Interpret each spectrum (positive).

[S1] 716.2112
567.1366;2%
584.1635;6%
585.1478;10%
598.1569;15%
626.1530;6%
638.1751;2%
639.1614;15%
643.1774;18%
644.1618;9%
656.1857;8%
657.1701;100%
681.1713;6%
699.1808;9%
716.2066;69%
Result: No annotation. Eluted at 4.1 min.

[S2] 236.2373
79.0546;6% C6H7+
81.0702;3% C6H9+
82.9895;26%
83.0857;8% C6H11+
84.0808;9% C5H10N+
85.0423;1%
85.1012;2%
89.0596;2%
93.0700;12% C7H9+
95.0856;8% C7H11+
96.0809;22% C6H10N+
97.1013;12% C7H13+
107.0856;22% C8H11+
109.1016;10% C8H13+
114.1279;3% C7H16N+
121.1013;25% C9H13+
123.1168;8% C9H15+
124.1122;41% C8H14N+
125.1199;6%
126.1277;20% C8H16N+
133.1009;2%
135.1169;37% C10H15+
137.1328;2% C10H17+ (C6H13N lost)
138.1280;5% C9H16N+ (C7H14 lost)
149.1330;25% C11H17+ (C5H13N lost)
151.1485;2% C11H19+ (C5H11N lost)
163.1483;30% C12H19+ (C4H11N lost)
165.1638;8% C12H21+ (C4H9N lost)
166.8075;1%
177.0552;11%
177.1642;12% C13H21+ (C3H9N lost)
180.0653;2%
207.2109;2% C15H27+ (CH3N lost)
216.8825;1%
219.2113;50% C16H27+ (NH3 lost)
236.2375;100% C16H30N+ (precursor)
Result: The ion is C16H30N+. Eluted at 4.2 min.

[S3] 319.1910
81.0702;11% C6H9+
91.0542;3%
93.0698;4% C7H9+
95.0856;14% C7H11+
105.0697;6% C8H9+
107.0853;4% C8H11+
109.1011;4% C8H13+
119.0857;3%
121.1010;4% C9H13+
123.0803;5% C8H11O+
125.0961;5% C8H13O+
131.0851;4% C10H11+
133.1011;5% C10H13+
145.1011;7% C11H13+
147.1175;7% C11H15+
149.0960;6% C10H13O+
157.1013;2%
171.1169;7% C13H15+
191.1070;5% C12H15O2+
193.1223;5% C12H17O2+
195.1168;2%
197.1319;4% C15H17+
211.1481;23% C16H19+
213.1639;2%
217.1224;4% C14H17O2+
227.1800;25% C17H23+ (C2H4O4 lost)
229.1586;4% C16H21O+ (C3H6O3 lost)
237.1638;11% C18H21+ (CH6O4 lost)
245.1905;17% C17H25O+ (C2H2O3 lost)
255.1743;48% C18H23O+ (CH2O2 + H2O lost)
261.1455;4%
273.1848;65% C18H25O2+ (CH2O2 lost)
283.1687;6% C19H23O2+ (2 H2O lost)
291.1951;19% C18H27O3+ (CO lost)
301.1802;14% C19H25O3+ (H2O lost)
319.1895;100% C19H27O4+ (precursor)
Result: The ion is C19H27O4+. Eluted at 4.2 min.

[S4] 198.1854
79.0545;2% C6H7+
81.0701;17% C6H9+
83.0494;2% C5H7O+
83.0857;78% C6H11+
85.0649;3% C5H9O+
85.1014;3% C6H13+
86.0602;5% C4H8NO+
86.0968;4%
93.0699;8% C7H9+
95.0856;13% C7H11+
97.0649;7% C6H9O+
97.1013;36% C7H13+
100.0758;19% C5H10NO+ (C7H14 lost)
100.1122;2%
107.0856;26% C8H11+ (C4H13NO lost)
109.1013;9% C8H13+ (C4H11NO lost)
111.0806;16% C7H11O+ (C5H13N lost)
111.1169;3% C8H15+ (C4H9NO lost)
114.0915;18% C6H12NO+ (C6H12 lost)
121.1013;15% C9H13+ (C3H11NO lost)
123.1169;10% C9H15+ (C3H9NO lost)
125.0962;13% C8H13O+ (C4H11N lost)
128.1071;9% C7H14NO+ (C5H10 lost)
135.1169;8% C10H15+ (C2H9NO lost)
137.1324;2% C10H17+ (C2H7NO lost)
139.1119;4% C9H15O+ (C3H9N lost)
139.1482;28% C10H19+ (C2H5NO lost)
142.1230;5% C8H16NO+ (C4H8 lost)
156.1394;1%
156.1749;42%
163.1483;56% C12H19+ (H2O + NH3 lost)
180.1748;2% C12H22N+ (H2O lost)
181.1589;40% C12H21O+ (NH3 lost)
198.1854;100% C12H24NO+ (precursor)
Result: Level 3: related to the [M+H-H2O]+ ion of 3-hydroxylauric acid, CCCCCCCCCC(O)CC(=O)O, with +HN -O (-0.9840 Da). (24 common, 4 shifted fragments) That gives C12H24NO+. Most simply O replaced by NH (such as acid to amide), position undetermined. The link is tentative. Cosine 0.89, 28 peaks. Eluted at 4.3 min.

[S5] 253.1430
95.0855;3%
97.0647;1%
109.1014;1%
121.1011;2%
123.0807;1%
125.0600;4%
127.0394;1%
137.0233;2%
139.0391;84% C7H7O3+
179.1075;2%
181.0861;100% C10H13O3+ (C4H8O lost)
193.1011;2%
235.1326;1%
235.1695;3%
253.1414;14% C14H21O4+ (precursor)
Result: Best ion formula, uncertain: C14H21O4+. Eluted at 4.1 min.

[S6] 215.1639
79.0545;5% C6H7+
81.0701;39% C6H9+
83.0858;31% C6H11+
85.0651;7% C5H9O+
87.0806;7% C5H11O+
91.0540;1% C7H7+
93.0701;10% C7H9+
95.0492;4% C6H7O+
95.0856;100% C7H11+
97.0649;8% C6H9O+
97.1012;9% C7H13+
99.0805;3% C6H11O+
105.0699;7% C8H9+
107.0856;2% C8H11+
109.1013;36% C8H13+
111.1169;3% C8H15+
113.0599;7%
113.0961;1% C7H13O+
119.0856;8% C9H11+ (C3H12O3 lost)
121.1013;29% C9H13+ (C3H10O3 lost)
133.1012;8% C10H13+ (C2H10O3 lost)
135.1168;3% C10H15+ (C2H8O3 lost)
137.1324;3% C10H17+ (C2H6O3 lost)
141.0547;27%
149.1326;1%
151.1483;40%
161.1328;31% C12H17+ (3 H2O lost)
169.1589;6%
173.0962;1%
173.1323;1%
179.1430;3% C12H19O+ (2 H2O lost)
197.1538;4%
215.1644;77% C12H23O3+ (precursor)
Result: Level 3: related to the [M+H]+ ion of 3-Hydroxydecanoic acid, CCCCCCCC(O)CC(=O)O, with +C2H2 (+26.0157 Da). (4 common, 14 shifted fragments) So [M+H]+ of C12H22O3. The scaffold is a hypothesis. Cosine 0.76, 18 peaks. Eluted at 4.1 min.

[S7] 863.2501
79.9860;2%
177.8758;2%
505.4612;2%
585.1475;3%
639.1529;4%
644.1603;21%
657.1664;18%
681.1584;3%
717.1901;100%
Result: No annotation. Eluted at 4.3 min.

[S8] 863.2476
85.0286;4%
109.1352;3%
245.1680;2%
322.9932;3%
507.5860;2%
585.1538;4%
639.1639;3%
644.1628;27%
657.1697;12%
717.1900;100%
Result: Unknown. Eluted at 4.4 min.

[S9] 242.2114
79.0545;2%
81.0702;54% C6H9+
83.0858;62% C6H11+
85.0652;5% C5H9O+
93.0699;7% C7H9+
95.0857;100% C7H11+
97.0650;2%
97.1014;51% C7H13+
99.0806;3%
107.0858;15% C8H11+
109.1013;80% C8H13+
111.0805;12% C7H11O+
111.1170;9% C8H15+
115.1120;4% C7H15O+
119.0854;7% C9H11+
121.1010;4% C9H13+
123.0807;2%
123.1169;40% C9H15+
125.0963;10% C8H13O+
133.1009;13% C10H13+
137.1326;4% C10H17+
147.1171;13% C11H15+ (C3H13NO2 lost)
149.1327;9% C11H17+ (C3H11NO2 lost)
151.1121;3%
161.1328;3%
179.1797;35% C13H23+ (CH5NO2 lost)
189.1639;53% C14H21+ (2 H2O + NH3 lost)
197.0466;4%
197.1904;12% C13H25O+ (CH3NO lost)
207.1745;14% C14H23O+ (H2O + NH3 lost)
212.0345;4%
215.2377;2%
224.1161;2%
225.0426;3%
225.1852;14% C14H25O2+ (NH3 lost)
242.2120;43% C14H28NO2+ (precursor)
Result: The ion is C14H28NO2+. Eluted at 4.2 min.

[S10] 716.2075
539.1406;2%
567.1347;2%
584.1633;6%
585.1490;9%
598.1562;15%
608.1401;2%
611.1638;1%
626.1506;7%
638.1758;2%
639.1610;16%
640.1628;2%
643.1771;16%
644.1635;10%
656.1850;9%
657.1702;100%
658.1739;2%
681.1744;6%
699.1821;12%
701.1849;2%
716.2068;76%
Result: Unassigned. Eluted at 4.1 min.

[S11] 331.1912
81.0702;8% C6H9+
82.0443;5%
83.0855;4% C6H11+
89.1224;4%
95.0856;4% C7H11+
98.9842;8%
109.1012;7% C8H13+
119.0860;4% C9H11+
132.9032;4%
133.1010;5% C10H13+
135.1172;4% C10H15+
147.0809;5% C10H11O+
147.1162;5% C11H15+
150.1299;4%
169.0385;4%
179.1084;4%
180.0308;4%
183.1173;4% C14H15+
187.1125;8% C13H15O+
197.1345;5%
199.1120;6% C14H15O+
203.1079;6% C13H15O2+
204.7912;4%
212.9623;4%
225.1281;9% C16H17O+
225.1635;7% C17H21+
267.1738;58% C19H23O+ (CH2O2 + H2O lost)
269.1922;7%
270.2424;32%
277.2149;6%
285.1849;23% C19H25O2+ (CH2O2 lost)
295.1689;8% C20H23O2+ (2 H2O lost)
313.1806;7% C20H25O3+ (H2O lost)
331.1888;100% C20H27O4+ (precursor)
Result: The ion is C20H27O4+. Eluted at 4.2 min.

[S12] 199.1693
79.0547;14% C6H7+
81.0702;55% C6H9+
83.0494;4% C5H7O+
83.0857;78% C6H11+
85.0651;7% C5H9O+
85.1012;4% C6H13+
93.0700;31% C7H9+
95.0856;38% C7H11+
97.0649;49% C6H9O+
97.1013;59% C7H13+
99.0804;3%
100.0759;8%
101.0598;3%
102.0915;4%
106.9919;3%
107.0857;61% C8H11+ (C4H12O2 lost)
109.1014;21% C8H13+ (C4H10O2 lost)
111.0440;9%
111.0806;25% C7H11O+ (C5H12O lost)
111.1171;13% C8H15+ (C4H8O2 lost)
115.0755;4%
121.1013;46% C9H13+ (C3H10O2 lost)
123.0806;3%
123.1171;17% C9H15+ (C3H8O2 lost)
125.0026;10%
125.0965;23% C8H13O+ (C4H10O lost)
135.1170;15% C10H15+ (C2H8O2 lost)
139.1118;12% C9H15O+ (C3H8O lost)
139.1486;3%
145.1014;3%
157.1015;3%
158.0033;3%
158.1541;60%
163.1484;100% C12H19+ (2 H2O lost)
181.1229;3%
181.1586;38% C12H21O+ (H2O lost)
Result: The ion is C12H23O2+. Eluted at 4.1 min.

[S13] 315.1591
81.0702;2%
95.0856;1%
105.0338;2%
109.1010;1%
145.1007;1%
149.0599;16% C9H9O2+
157.0655;1%
166.0499;1%
167.0336;2%
171.0810;2%
171.1162;1%
187.0756;100% C12H11O2+
199.0751;10% C13H11O2+
201.0917;1%
205.0972;2%
209.1331;2%
213.0907;7% C14H13O2+
217.0978;2%
225.1285;1%
227.1436;6% C16H19O+ (C3H4O3 lost)
251.1431;2%
269.0636;1%
269.1537;11% C18H21O2+ (CH2O2 lost)
297.1496;1%
315.1584;41% C19H23O4+ (precursor)
Result: The ion is C19H23O4+. Eluted at 4.2 min.

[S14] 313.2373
79.0545;8% C6H7+
81.0701;21% C6H9+
93.0699;16% C7H9+
95.0858;16% C7H11+
97.0649;41% C6H9O+
97.1013;8% C7H13+
99.0806;23% C6H11O+
102.0916;7%
107.0858;12% C8H11+
109.1012;15% C8H13+
119.0855;8% C9H11+
121.1013;17% C9H13+
123.0806;11% C8H11O+
123.1173;4% C9H15+
125.0967;4% C8H13O+
127.1117;10% C8H15O+
133.1012;9% C10H13+
135.1169;14% C10H15+
137.0962;11% C9H13O+
141.1276;45% C9H17O+
151.1119;18% C10H15O+
153.1282;8% C10H17O+
161.1328;9% C12H17+
163.1123;15% C11H15O+
169.1229;20% C10H17O2+
179.1440;9% C12H19O+
197.1177;8% C11H17O3+
200.1644;7%
231.2107;6% C17H27+ (CH6O4 lost)
248.9000;8%
259.1685;4%
259.2049;7% C18H27O+ (3 H2O lost)
277.1814;10%
277.2150;52% C18H29O2+ (2 H2O lost)
295.2260;100% C18H31O3+ (H2O lost)
313.2406;5% C18H33O4+ (precursor)
Result: The ion is C18H33O4+. Eluted at 4.2 min.

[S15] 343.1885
83.0858;39% C6H11+
89.0599;10% C4H9O2+
98.9843;71% H4O4P+
101.0963;55% C6H13O+
125.0000;26% C2H6O4P+
143.0106;76% C2H8O5P+
145.1224;4% C8H17O2+
169.0262;6% C4H10O5P+
187.0368;9% C4H12O6P+
199.0732;27% C6H16O5P+
225.0889;3%
243.0994;100% C8H20O6P+
299.1617;3%
343.1873;20% C14H32O7P+ (precursor)
Result: Ion C14H32O7P+, likely [M+H]+ of C14H31O7P; structure open. Eluted at 4.1 min.
Structure candidates for C14H31O7P [M+H]+, most likely first: bis(2-butoxyethyl) 2-hydroxyethyl phosphate, CCCCOCCOP(=O)(OCCO)OCCOCCCC (0.59); CCCCOCCOCCOP(=O)(O)OCCOCCCC (in silico) (0.05); other (0.36)

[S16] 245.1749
79.0546;6% C6H7+
81.0702;40% C6H9+
83.0858;40% C6H11+
85.0651;6% C5H9O+
85.1015;2% C6H13+
91.0544;3% C7H7+
93.0700;16% C7H9+
95.0856;37% C7H11+
97.0649;18% C6H9O+
97.1013;30% C7H13+
101.0601;6% C5H9O2+
107.0857;37% C8H11+
109.0654;3%
109.1013;12% C8H13+
111.0806;15% C7H11O+
115.0758;6% C6H11O2+
120.0808;11%
121.1014;24% C9H13+
123.1171;5% C9H15+
125.0962;22% C8H13O+
129.0911;6% C7H13O2+
131.0857;14% C10H11+
135.1173;7% C10H15+
139.1117;9% C9H15O+
147.1174;6% C11H15+ (C2H10O4 lost)
149.1331;7% C11H17+ (C2H8O4 lost)
163.1484;95% C12H19+ (CH6O4 lost)
173.1326;40% C13H17+ (H8O4 lost)
181.1588;48% C12H21O+ (CH2O2 + H2O lost)
185.2097;13%
191.1435;7% C13H19O+ (3 H2O lost)
199.1698;5% C12H23O2+ (CH2O2 lost)
209.1546;9% C13H21O2+ (2 H2O lost)
227.1439;7%
227.1652;11% C13H23O3+ (H2O lost)
245.1754;100% C13H25O4+ (precursor)
Result: Level 3: C13H24O4 | [M+H]+ | Brassylic acid or isomer | O=C(O)CCCCCCCCCCCC(=O)O Shorthand FA 13:1;O2. Chain, branch and double-bond positions are not determined. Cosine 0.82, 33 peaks. Eluted at 4.3 min.

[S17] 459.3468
81.0701;6% C6H9+
86.0966;5%
95.0855;5% C7H11+
107.0857;5% C8H11+
109.1012;9% C8H13+
119.0859;4% C9H11+
133.1015;4% C10H13+
135.1171;4% C10H15+
147.1170;4% C11H15+
173.1326;6% C13H17+
188.1651;6%
189.1281;5% C13H17O+
189.1639;5% C14H21+
203.1809;4%
207.1744;6% C14H23O+
271.1438;4%
411.3264;7% C28H43O2+ (CH4O2 lost)
423.3267;18% C29H43O2+ (2 H2O lost)
441.3372;36% C29H45O3+ (H2O lost)
459.3470;100% C29H47O4+ (precursor)
Result: Precursor ion composition C29H47O4+; no structure assigned. Eluted at 4.2 min.

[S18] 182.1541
79.0545;2%
81.0701;46% C6H9+
83.0495;1%
83.0858;11% C6H11+ (C5H9NO lost)
84.0809;4% C5H10N+ (C6H10O lost)
93.0699;2%
95.0492;2%
95.0856;7% C7H11+ (C4H9NO lost)
100.0758;14% C5H10NO+ (C6H10 lost)
105.0700;5% C8H9+ (C3H11NO lost)
107.0856;8% C8H11+ (C3H9NO lost)
109.0649;4% C7H9O+ (C4H11N lost)
112.0758;7% C6H10NO+ (C5H10 lost)
114.0915;5% C6H12NO+ (C5H8 lost)
119.0857;2%
121.1014;7% C9H13+ (C2H7NO lost)
123.0815;2%
123.1170;100% C9H15+ (C2H5NO lost)
126.0916;2%
137.1326;5% C10H17+ (CH3NO lost)
140.1435;22% C9H18N+ (C2H2O lost)
147.1170;15% C11H15+ (H2O + NH3 lost)
165.1277;13% C11H17O+ (NH3 lost)
182.1541;29% C11H20NO+ (precursor)
Result: The ion is C11H20NO+. Eluted at 4.3 min.

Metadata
Organism: Amycolatopsis
Instrument: Q-Exactive
Preparation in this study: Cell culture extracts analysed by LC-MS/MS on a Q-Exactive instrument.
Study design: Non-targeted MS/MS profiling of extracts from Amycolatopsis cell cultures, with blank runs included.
Run details: material: cell culture extract; method: Q-Exactive LC-MS/MS
Data set: Amycolatopsis Extracts
Repository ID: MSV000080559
